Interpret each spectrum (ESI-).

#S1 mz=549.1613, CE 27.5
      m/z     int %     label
   57.034        14  C3H5O-
   59.014        20 C2H3O2-
   61.988        19
   71.014        11 C3H3O2-
   83.014         7 C4H3O2-
   85.030        10 C4H5O2-
  125.024       100 C6H5O3-
  132.022         9
  137.024        31 C7H5O3-
  149.024         8 C8H5O3-
  160.017         8
  161.024        27 C9H5O3-
  165.019         9 C8H5O4-
  166.027        31 C8H6O4-•
  167.035        25 C8H7O4-
  169.014         7 C7H5O5-
  219.066         8 C12H11O4-
  225.055         9 C14H9O3-
  249.077        25 C13H13O5-
  269.045        35 C15H9O5-
  271.024        13
  287.056        12 C15H11O6-
  305.066        12
  316.023        29 C15H8O8-•
  411.129        46 C19H23O10- loss of C7H6O3
  449.109        15 C21H21O11- loss of C5H8O2
  467.119        28 C21H23O12- loss of C5H6O
  505.099        24 C23H21O13- loss of C3H8
Assignment: Composition C26H29O13-; not identified further. Confidence 0.98.

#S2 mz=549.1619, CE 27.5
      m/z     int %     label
   57.035        11  C3H5O-
   59.014         9 C2H3O2-
   71.014         5 C3H3O2-
   73.029         4
   83.014         4
   85.029         3
   89.024         3
   96.960         6
  101.025         4
  105.035         4  C7H5O-
  125.024       100 C6H5O3-
  137.024        12 C7H5O3-
  161.024        48 C9H5O3-
  169.014         6 C7H5O5-
  177.055         4
  269.045         4 C15H9O5-
  287.056        28 C15H11O6-
  549.161         4 precursor
Assignment: Likely formula C26H30O13 ([M-H]-, ion C26H29O13-). Confidence 0.98.

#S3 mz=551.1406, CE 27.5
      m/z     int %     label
   59.014        23 C2H3O2-
   71.014        12
   73.029         4
   75.009         4
   85.029         7
   89.024        11 C3H5O3-
  101.024         7 C4H5O3-
  107.014        16
  111.009         4
  113.025         5 C5H5O3-
  123.009        13
  125.024        73 C6H5O3-
  139.004         6
  140.012         4
  151.004         8
  152.011         4
  168.007         7
  169.014        93 C7H5O5-
  177.041         8
  201.113         5
  313.056         5 C13H13O9-
  329.051         7
  399.130        42 C18H23O10- loss of C7H4O4
  400.132         4
  401.160        12
  403.125         7
  481.063         6
  551.140       100 precursor
Assignment: Level 3: related to the [M-H]- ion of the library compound, CCCCC(OC1OC(COC(=O)c2cc(O)c(O)c(O)c2)C(OC(=O)c2cc(O)c(O)c(O)c2)C(O)C1O)C(C)CC(=O)O, with -C4H8O2 (-88.0524 Da). Ion C25H27O14-, neutral C25H28O14. The link is tentative. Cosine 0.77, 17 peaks.

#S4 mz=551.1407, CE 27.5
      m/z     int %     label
   59.014         4 C2H3O2-
   67.019         1
   71.014         3
   89.025         1 C3H5O3-
   95.014         2 C5H3O2-
  101.024         2 C4H5O3-
  107.014        13
  111.009         4
  123.009        14
  124.017         2
  125.024        45 C6H5O3-
  136.988         2
  139.004         6
  140.012         5
  141.020         1
  151.004        11
  168.007         8 C7H4O5-•
  169.014        46 C7H5O5-
  313.056         2
  381.119         1 C18H21O9- loss of C7H6O5
  399.129        43 C18H23O10- loss of C7H4O4
  400.133         4
  551.140       100 precursor
Assignment: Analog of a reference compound (CCCCC(OC1OC(COC(=O)c2cc(O)c(O)c(O)c2)C(OC(=O)c2cc(O)c(O)c(O)c2)C(O)C1O)C(C)CC(=O)O); mass difference -88.0524, -C4H8O2. Ion C25H27O14-, neutral C25H28O14. The scaffold is a hypothesis. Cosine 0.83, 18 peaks.

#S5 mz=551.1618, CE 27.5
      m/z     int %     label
   59.014         6 C2H3O2-
   61.988        17
   71.014         4 C3H3O2-
   79.019         1  C5H3O-
   85.029         2 C4H5O2-
   89.024         2 C3H5O3-
   95.014         3 C5H3O2-
   96.960         6
  101.024         2 C4H5O3-
  107.014         6
  111.009         2 C5H3O3-
  113.024         1 C5H5O3-
  116.928         1
  123.009        15
  125.024        25 C6H5O3-
  139.004         5
  140.012         3
  141.019         1 C6H5O4-
  151.004        11
  168.007         3 C7H4O5-•
  169.014        29 C7H5O5-
  170.018         1
  211.024         2 C9H7O6-
  271.046         2 C11H11O8-
  313.056         3 C13H13O9-
  389.108         6
  405.103         2 C16H21O12- loss of C6H10O4
  551.161       100 precursor
Assignment: Composition C22H31O16-; not identified further. Confidence 0.92.

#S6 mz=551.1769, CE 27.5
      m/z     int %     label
   59.014         4
   93.035        46  C6H5O-
  125.024         5 C6H5O3-
  137.024       100 C7H5O3-
  169.014         4 C7H5O5-
Assignment: Likely formula C26H32O13 ([M-H]-, ion C26H31O13-). Confidence 0.99.

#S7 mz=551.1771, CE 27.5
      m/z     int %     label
   59.014         6 C2H3O2-
   93.035        34  C6H5O-
  125.024         5 C6H5O3-
  137.024       100 C7H5O3-
  199.076        14 C13H11O2-
  243.066        26 C14H11O4-
Assignment: Likely formula C26H32O13 ([M-H]-, ion C26H31O13-). Confidence 0.96.

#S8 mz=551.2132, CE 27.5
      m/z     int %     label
   57.035         9  C3H5O-
   59.014        14 C2H3O2-
   61.988         8
   71.014         6 C3H3O2-
   73.030         3
   83.014         5 C4H3O2-
   83.050         3
   85.029         6 C4H5O2-
   93.034         7  C6H5O-
   96.960         5
  101.024         4
  107.014         9
  111.045         8 C6H7O2-
  113.025         5 C5H5O3-
  123.009         7
  125.024       100 C6H5O3-
  137.025         8 C7H5O3-
  155.035         9 C7H7O4-
  161.024        23 C9H5O3-
  169.014        87 C7H5O5-
  173.045        15 C7H9O5-
  177.020         3
  225.149        31 C13H21O3-
  269.045         4
  287.056         5 C15H11O6-
  325.056        11 C14H13O9-
  399.203         7 C20H31O8- loss of C7H4O4
  551.215        39 precursor
Assignment: Likely formula C27H36O12 ([M-H]-, ion C27H35O12-). Confidence 0.96.

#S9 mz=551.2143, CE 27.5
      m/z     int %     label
   59.014        24 C2H3O2-
   71.014        15 C3H3O2-
   73.030         4 C3H5O2-
   83.014         5 C4H3O2-
   85.030         8 C4H5O2-
   87.009         4 C3H3O3-
   89.024         9 C3H5O3-
   95.014         5 C5H3O2-
  101.024         9 C4H5O3-
  107.014        13
  111.009         8 C5H3O3-
  113.024         7 C5H5O3-
  123.009        29
  125.025        54 C6H5O3-
  139.004        15
  140.012        11 C6H4O4-•
  151.004        18
  167.035         5 C8H7O4-
  168.006        15 C7H4O5-•
  169.014        70 C7H5O5-
  183.139         5 C11H19O2-
  211.025        15 C9H7O6-
  227.128         6 C12H19O4-
  271.046        14 C11H11O8-
  399.129        23
  507.223        42 C26H35O10- loss of CO2
  533.204         9 C27H33O11- loss of H2O
  551.214       100 precursor
Assignment: Likely formula C27H36O12 ([M-H]-, ion C27H35O12-). Confidence 0.96.

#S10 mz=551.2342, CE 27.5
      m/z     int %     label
   57.034         5  C3H5O-
   59.014       100 C2H3O2-
   71.014        20 C3H3O2-
   73.029         7 C3H5O2-
   75.009         4
   85.030        17 C4H5O2-
   87.009         6 C3H3O3-
   89.024         7 C3H5O3-
   95.014         4 C5H3O2-
  101.025         6 C4H5O3-
  113.025        17 C5H5O3-
  125.024         9 C6H5O3-
  161.024         4
  169.014        10 C7H5O5-
  209.118         5 C12H17O3-
  225.149         4 C13H21O3-
  227.129        20 C12H19O4-
  263.077         5 C10H15O8-
  281.087         6
  283.109         5
  287.150        16 C14H23O6-
  323.097         6
  327.099         4
  399.131         7
  519.125         4
  519.208         4 C23H35O13- loss of CH4O
  533.224         5 C24H37O13- loss of H2O
  551.233        88 precursor
Assignment: Likely formula C24H40O14 ([M-H]-, ion C24H39O14-). Confidence 0.98.

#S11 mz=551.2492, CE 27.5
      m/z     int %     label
   59.014         6 C2H3O2-
   61.988         3
   71.014         4 C3H3O2-
   75.009         1 C2H3O3-
   79.019         1  C5H3O-
   85.029         2 C4H5O2-
   95.014         2 C5H3O2-
  101.024         2 C4H5O3-
  107.014         4
  111.009         3 C5H3O3-
  113.025         1 C5H5O3-
  121.029         3 C7H5O2-
  123.009        12
  125.025        21 C6H5O3-
  136.988         2
  139.004         5
  140.012         5 C6H4O4-•
  141.020         2 C6H5O4-
  145.029         5 C9H5O2-
  151.004        10
  163.040         2 C9H7O3-
  168.006         7 C7H4O5-•
  169.014        27 C7H5O5-
  177.041         3 C6H9O6-
  211.024         3 C9H7O6-
  235.061         2 C12H11O5-
  265.072         4 C13H13O6-
  551.250       100 precursor
Assignment: Composition C28H39O11-; not identified further. Confidence 0.99.

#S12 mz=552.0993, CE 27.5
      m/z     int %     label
   59.014         7 C2H3O2-
   61.988         7
   71.014         6 C3H3O2-
   73.030         4
   85.030         4
   93.035         5  C6H5O-
  107.014         8
  111.045         7 C6H7O2-
  119.050        17  C8H7O-
  125.024        54 C6H5O3-
  137.024         4 C7H5O3-
  145.029         5 C9H5O2-
  155.035        12 C7H7O4-
  163.040        32 C9H7O3-
  169.014       100 C7H5O5-
  173.045        21 C7H9O5-
  191.056         8 C7H11O6-
  325.056        15 C14H13O9-
  337.094         6 C16H17O8-
  343.067        10 C14H15O10-
  401.109         6
  489.104        69
  490.109         6
Assignment: Likely formula C23H23NO15 ([M-H]-, ion C23H22NO15-). Confidence 0.99.

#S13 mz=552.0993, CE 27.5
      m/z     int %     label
   59.014         7 C2H3O2-
   61.988         7
   71.014         6 C3H3O2-
   73.030         4
   85.030         4
   93.035         5  C6H5O-
  107.014         8
  111.045         7 C6H7O2-
  119.050        17  C8H7O-
  125.024        54 C6H5O3-
  137.024         4 C7H5O3-
  145.029         5 C9H5O2-
  155.035        12 C7H7O4-
  163.040        32 C9H7O3-
  169.014       100 C7H5O5-
  173.045        21 C7H9O5-
  191.056         8 C7H11O6-
  325.056        15 C14H13O9-
  337.094         6 C16H17O8-
  343.067        10 C14H15O10-
  401.109         6
  489.104        69
  490.109         6
Assignment: Likely formula C23H23NO15 ([M-H]-, ion C23H22NO15-). Class: Organooxygen compounds. Confidence 0.99.

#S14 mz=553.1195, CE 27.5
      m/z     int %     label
   59.014         7 C2H3O2-
   71.014         5 C3H3O2-
   73.029         5 C3H5O2-
   85.029         3 C4H5O2-
   89.024         3
  101.024         3 C4H5O3-
  107.014        14
  111.009         3
  113.024         3
  123.009        11
  125.024        56 C6H5O3-
  139.004         5
  140.011         4
  151.004         6
  168.007         9 C7H4O5-•
  169.014        78 C7H5O5-
  170.018         2
  193.014         3
  211.025        23 C9H7O6-
  271.046        20 C11H11O8-
  313.057         3 C13H13O9-
  401.108        19
  405.249         8
  423.058         5 C18H15O12- loss of C6H10O3
  483.078        13 C20H19O14- loss of C4H6O
  553.119       100 precursor
Assignment: Likely formula C24H26O15 ([M-H]-, ion C24H25O15-). Confidence 0.99.

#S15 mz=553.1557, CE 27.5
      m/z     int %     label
   59.014         2 C2H3O2-
   71.014         2 C3H3O2-
   85.030         1
   95.014         2 C5H3O2-
  101.025         2 C4H5O3-
  107.014        12
  111.009         3 C5H3O3-
  123.009        12
  124.017         3
  125.024        38 C6H5O3-
  136.988         2
  139.004         6
  140.012         5
  141.020         2
  151.004        10
  168.006         7 C7H4O5-•
  169.014        44 C7H5O5-
  170.018         2
  313.056         2 C13H13O9-
  401.145        46 C18H25O10- loss of C7H4O4
  402.149         3
  553.156       100 precursor
Assignment: Composition C25H29O14-; not identified further. Confidence 1.00.

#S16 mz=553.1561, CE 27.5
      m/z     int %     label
   57.034         3  C3H5O-
   59.014         4 C2H3O2-
   61.988         8
   71.014         4 C3H3O2-
   83.014         3 C4H3O2-
   85.029         2 C4H5O2-
   95.014         2 C5H3O2-
  101.024         3 C4H5O3-
  107.014        12
  111.009         4 C5H3O3-
  123.009        13
  124.017         3
  125.024        52 C6H5O3-
  134.038         7 C8H6O2-•
  139.004         6
  140.012         4
  151.004        12
  153.019         2 C7H5O4-
  168.007         8 C7H4O5-•
  169.014        50 C7H5O5-
  175.040         3 C10H7O3-
  193.051         8 C10H9O4-
  259.061         7 C14H11O5-
  269.046         7 C15H9O5-
  287.056         7 C15H11O6-
  401.145        43 C18H25O10- loss of C7H4O4
  402.149         2
  553.155       100 precursor
Assignment: Composition C25H29O14-; not identified further. Confidence 1.00.

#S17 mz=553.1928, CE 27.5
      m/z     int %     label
   59.014        22 C2H3O2-
   61.988         5
   71.014         6 C3H3O2-
   85.029         3
   95.014         4
   99.009         3
  107.014         7
  111.009         8 C5H3O3-
  123.009        17
  125.024        38 C6H5O3-
  136.988         4
  139.004         9
  140.012         9
  151.004        10
  165.019         4 C8H5O4-
  168.006         9
  169.014        47 C7H5O5-
  371.062        13 C15H15O11- loss of C11H18O2
  509.203       100 C25H33O11- loss of CO2
  510.206        10
Assignment: Likely formula C26H34O13 ([M-H]-, ion C26H33O13-). Confidence 0.96.

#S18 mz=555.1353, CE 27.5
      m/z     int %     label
   59.014         4 C2H3O2-
   71.014         4 C3H3O2-
  101.024         3 C4H5O3-
  107.014        14
  111.009         3 C5H3O3-
  113.024         2 C5H5O3-
  123.009        13
  124.016         2
  125.024        44 C6H5O3-
  139.004         6
  140.011         3
  151.004        12
  168.006         9 C7H4O5-•
  169.014        57 C7H5O5-
  170.017         2
  211.024         4 C9H7O6-
  271.046         4
  313.057         4
  385.113         2
  403.124        41 C17H23O11- loss of C7H4O4
  404.128         3
  525.200         2
  537.196         3
  555.134       100 precursor
Assignment: Level 3: related to the [M-H]- ion of ginnalin A, O=C(OCC1OCC(OC(=O)c2cc(O)c(O)c(O)c2)C(O)C1O)c1cc(O)c(O)c(O)c1, with +C4H8O2 (+88.0524 Da). Likely C24H28O15, observed as [M-H]-. The formula is firmer than the structure. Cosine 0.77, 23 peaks.

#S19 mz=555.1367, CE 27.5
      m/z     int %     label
   59.014         7 C2H3O2-
   71.014         6 C3H3O2-
   83.014         2
   95.014         4 C5H3O2-
   96.960         3
   97.029         2
  101.024         4 C4H5O3-
  107.014        14
  111.009         4 C5H3O3-
  113.024         3 C5H5O3-
  123.009        21
  124.017         3
  125.024        52 C6H5O3-
  136.988         3
  139.004         9
  140.012         5
  151.004        15
  168.006         9 C7H4O5-•
  169.014        64 C7H5O5-
  170.018         2
  211.024         8 C9H7O6-
  271.046        11 C11H11O8-
  313.056         5 C13H13O9-
  403.124        45 C17H23O11- loss of C7H4O4
  404.127         3
  555.134       100 precursor
Assignment: Composition C24H27O15-; not identified further. Confidence 0.98.

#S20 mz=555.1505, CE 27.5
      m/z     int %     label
   57.035         3
   59.014         4
  125.024        79 C6H5O3-
  137.024         4
  161.024         6 C9H5O3-
  169.014       100 C7H5O5-
  179.071         4 C10H11O3-
  193.014         4
  223.097         4 C12H15O4-
  305.066         9 C15H13O7-
  403.139        10 C21H23O8- loss of C7H4O4
Assignment: Likely formula C28H28O12 ([M-H]-, ion C28H27O12-). Confidence 0.99.

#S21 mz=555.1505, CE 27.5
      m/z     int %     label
   57.035         3
   59.014         4
  125.024        79 C6H5O3-
  137.024         4
  161.024         6 C9H5O3-
  169.014       100 C7H5O5-
  179.071         4 C10H11O3-
  193.014         4
  223.097         4 C12H15O4-
  305.066         9 C15H13O7-
  403.139        10 C21H23O8- loss of C7H4O4
Assignment: Likely formula C28H28O12 ([M-H]-, ion C28H27O12-). Confidence 0.99.

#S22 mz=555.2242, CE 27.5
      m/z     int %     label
   59.014         8 C2H3O2-
   61.988         5
   71.014         6 C3H3O2-
   93.035         5  C6H5O-
  109.029        10 C6H5O2-
  113.024         5 C5H5O3-
  121.029         5 C7H5O2-
  122.038        11 C7H6O2-•
  123.045         8 C7H7O2-
  125.024        14 C6H5O3-
  149.024        21 C8H5O3-
  150.032        81 C8H6O3-•
  151.040        15 C8H7O3-
  164.048         5
  165.056        64 C9H9O3-
  169.014        20 C7H5O5-
  180.043         5
  181.051         8 C9H9O4-
  195.066        37 C10H11O4-
  241.050        11 C14H9O4-
  271.047         8 C11H11O8-
  297.077         4 C17H13O5-
  313.109         5 C18H17O5-
  344.124         9
  359.150        27 C20H23O6- loss of C10H12O4
  461.159         7
  507.202       100 C29H31O8- loss of CH4O2
  508.205        10
Assignment: Composition C30H35O10-; not identified further. Confidence 0.99.

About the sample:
Study organism: Calliandra haematocephala
Instrument: Q Exactive
Title: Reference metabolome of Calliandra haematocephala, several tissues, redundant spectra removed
